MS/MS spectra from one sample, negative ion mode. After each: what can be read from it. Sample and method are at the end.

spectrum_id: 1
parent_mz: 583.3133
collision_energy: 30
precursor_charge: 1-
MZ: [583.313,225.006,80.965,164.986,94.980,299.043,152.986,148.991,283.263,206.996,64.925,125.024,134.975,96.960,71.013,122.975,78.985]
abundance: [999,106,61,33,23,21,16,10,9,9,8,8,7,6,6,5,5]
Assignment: Ion formula C27H51O11S-; adduct and structure open. Retention time: 5.6 min.
Assigned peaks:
- 71.013 C3H3O2-
- 78.985 CH3O2S-
- 80.965 HO3S-
- 94.980 CH3O3S-
- 96.960 HO4S-
- 122.975 C2H3O4S-
- 125.024 C6H5O3-
- 134.975 C3H3O4S-
- 148.991 C4H5O4S-
- 152.986 C3H5O5S-
- 164.986 C4H5O5S-
- 206.996 C6H7O6S-
- 225.006 C6H9O7S-
- 283.263 C18H35O2-
- 299.043 C9H15O9S-
- 583.313 C27H51O11S- precursor

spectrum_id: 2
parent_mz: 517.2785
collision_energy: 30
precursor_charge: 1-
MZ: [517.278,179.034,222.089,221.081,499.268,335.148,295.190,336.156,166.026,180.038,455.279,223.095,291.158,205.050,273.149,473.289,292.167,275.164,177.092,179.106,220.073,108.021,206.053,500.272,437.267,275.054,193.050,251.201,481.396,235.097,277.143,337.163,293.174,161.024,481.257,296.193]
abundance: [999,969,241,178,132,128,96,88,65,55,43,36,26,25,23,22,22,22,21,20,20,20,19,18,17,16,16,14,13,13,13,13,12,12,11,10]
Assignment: Likely formula C29H42O8 ([M-H]-, ion C29H41O8-). Retention time: 5.6 min.
Assigned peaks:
- 179.034 C9H7O4-
- 221.081 C12H13O4-
- 222.089 C12H14O4-•
- 295.190 C17H27O4-
- 335.148 C18H23O6-
- 455.279 C28H39O5-
- 499.268 C29H39O7-
- 517.278 C29H41O8- precursor

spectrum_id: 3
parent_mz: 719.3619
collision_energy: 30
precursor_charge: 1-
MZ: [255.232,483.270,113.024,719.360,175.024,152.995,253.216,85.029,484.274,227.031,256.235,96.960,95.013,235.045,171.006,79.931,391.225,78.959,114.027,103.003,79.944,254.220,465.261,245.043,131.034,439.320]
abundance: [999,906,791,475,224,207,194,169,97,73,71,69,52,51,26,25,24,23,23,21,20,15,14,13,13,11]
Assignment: Likely formula C38H56O13 ([M-H]-, ion C38H55O13-). Retention time: 5.6 min.
Candidates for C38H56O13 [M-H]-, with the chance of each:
- CC(=O)OC1C(O)C(OC2C(O)CC3(C)C(CCC4(C)C3CC=C3C5CC(C)(C)CCC5(C(=O)O)CCC34C)C2(C)C(=O)O)OC(C(=O)O)C1O (in silico) 0.07
- CC(=O)OC1C(C(=O)O)OC(OC2C(O)CC3(C)C(CCC4(C)C3CC=C3C5CC(C)(C)CCC5(C(=O)O)CCC34C)C2(C)C(=O)O)C(O)C1O (in silico) 0.07
- not listed 0.86
Assigned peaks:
- 85.029 C4H5O2-
- 95.013 C5H3O2-
- 113.024 C5H5O3-
- 175.024 C6H7O6-
- 235.045 C8H11O8-
- 253.216 C16H29O2-
- 255.232 C16H31O2-
- 719.360 C38H55O13- precursor

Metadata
Species: Medicago sativa (alfalfa silage)
Mass spectrometer: Thermo Orbitrap Exploris 120
Study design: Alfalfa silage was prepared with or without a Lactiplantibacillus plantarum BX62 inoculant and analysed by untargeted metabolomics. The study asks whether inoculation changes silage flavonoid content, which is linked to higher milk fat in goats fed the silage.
Method: negative mode
Material: alfalfa silage
Treatment: no inoculation (water spray control)
Run details: sample source: CK Silage; factor: No inoculation
Study: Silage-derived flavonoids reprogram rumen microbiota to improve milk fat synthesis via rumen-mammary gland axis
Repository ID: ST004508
